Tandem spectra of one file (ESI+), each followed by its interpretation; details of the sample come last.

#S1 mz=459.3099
57.070	21 <C4H9+>
69.070	75 <C5H9+>
81.070	12 <C6H9+>
83.086	31 <C6H11+>
95.086	19 <C7H11+>
107.086	12 <C8H11+>
121.101	9 <C9H13+>
125.132	28 <C9H17+>
127.075	15 <C7H11O2+>
135.117	12 <C10H15+>
145.101	10 <C11H13+>
147.117	12 <C11H15+>
149.132	85 <C11H17+>
150.136	9
163.148	17 <C12H19+>
191.107	48 <C12H15O2+>
219.211	27 <C16H27+>
227.143	9 <C16H19O+>
231.138	11 <C15H19O2+>
245.153	23 <C16H21O2+>
315.232	100 <C21H31O2+>
316.235	24
Composition C28H43O5+; not identified further. Class: Prenol lipids. It comes off at 7.7 min.

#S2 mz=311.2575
67.054	51 <C5H7+>
69.070	63 <C5H9+>
71.086	63 <C5H11+>
81.070	94 <C6H9+>
83.086	70 <C6H11+>
93.070	41 <C7H9+>
95.086	100 <C7H11+>
97.101	52 <C7H13+>
99.080	55 <C6H11O+>
107.086	60 <C8H11+>
109.101	65 <C8H13+>
121.101	100 <C9H13+>
123.117	33 <C9H15+>
125.096	47 <C8H13O+>
135.117	90 <C10H15+>
137.132	32 <C10H17+>
149.133	43 <C11H17+>
167.143	40 <C11H19O+>
233.226	81 <C17H29+ loss of C2H6O3>
243.210	30 <C18H27+ loss of CH8O3>
261.221	32 <C18H29O+ loss of CH6O2>
279.232	32 <C18H31O2+ loss of CH4O>
Composition C19H35O3+; not identified further. It comes off at 7.8 min.

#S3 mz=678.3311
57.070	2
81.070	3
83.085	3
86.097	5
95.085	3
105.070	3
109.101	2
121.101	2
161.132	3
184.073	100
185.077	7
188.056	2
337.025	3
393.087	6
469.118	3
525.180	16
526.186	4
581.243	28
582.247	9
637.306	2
Unassigned. It comes off at 7.8 min.

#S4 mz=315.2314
57.070	18 <C4H9+>
67.054	6 <C5H7+>
69.070	56 <C5H9+>
71.086	14 <C5H11+>
76.076	9
81.070	17 <C6H9+>
83.086	25 <C6H11+>
85.101	6 <C6H13+>
91.054	6 <C7H7+>
93.070	12 <C7H9+>
95.086	21 <C7H11+>
97.101	11 <C7H13+>
107.086	16 <C8H11+>
109.101	13 <C8H13+>
121.101	17 <C9H13+>
123.117	7 <C9H15+>
135.117	12 <C10H15+>
147.117	8 <C11H15+>
149.133	30 <C11H17+>
163.148	9 <C12H19+>
296.332	7
315.232	100 <C21H31O2+ precursor>
Composition C21H31O2+; not identified further. It comes off at 7.8 min.

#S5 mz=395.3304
57.070	18 <C4H9+>
67.054	3
69.070	100 <C5H9+>
70.073	5
81.070	7 <C6H9+>
83.086	31 <C6H11+>
95.085	5 <C7H11+>
109.101	5 <C8H13+>
125.132	10 <C9H17+>
185.133	3
197.133	3
199.148	7 <C15H19+>
211.148	8 <C16H19+>
213.164	5 <C16H21+>
223.148	3
251.179	12 <C19H23+>
253.195	8 <C19H25+>
269.190	4 <C19H25O+>
293.226	6 <C22H29+>
311.237	4 <C22H31O+ loss of C6H12>
377.319	7
395.331	10 <C28H43O+ precursor>
Composition C28H43O+; not identified further. It comes off at 7.8 min.

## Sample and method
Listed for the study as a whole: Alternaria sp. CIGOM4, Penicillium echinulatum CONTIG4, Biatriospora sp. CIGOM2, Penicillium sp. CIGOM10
MS platform: Q Exactive Plus
Sample: material: fungal solid rice culture extract; extract: methanol-chloroform 1:1, defatted with hexane
Study: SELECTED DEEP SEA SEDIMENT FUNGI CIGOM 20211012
Tags: marine fungi, deep-sea sediments, metabolomics
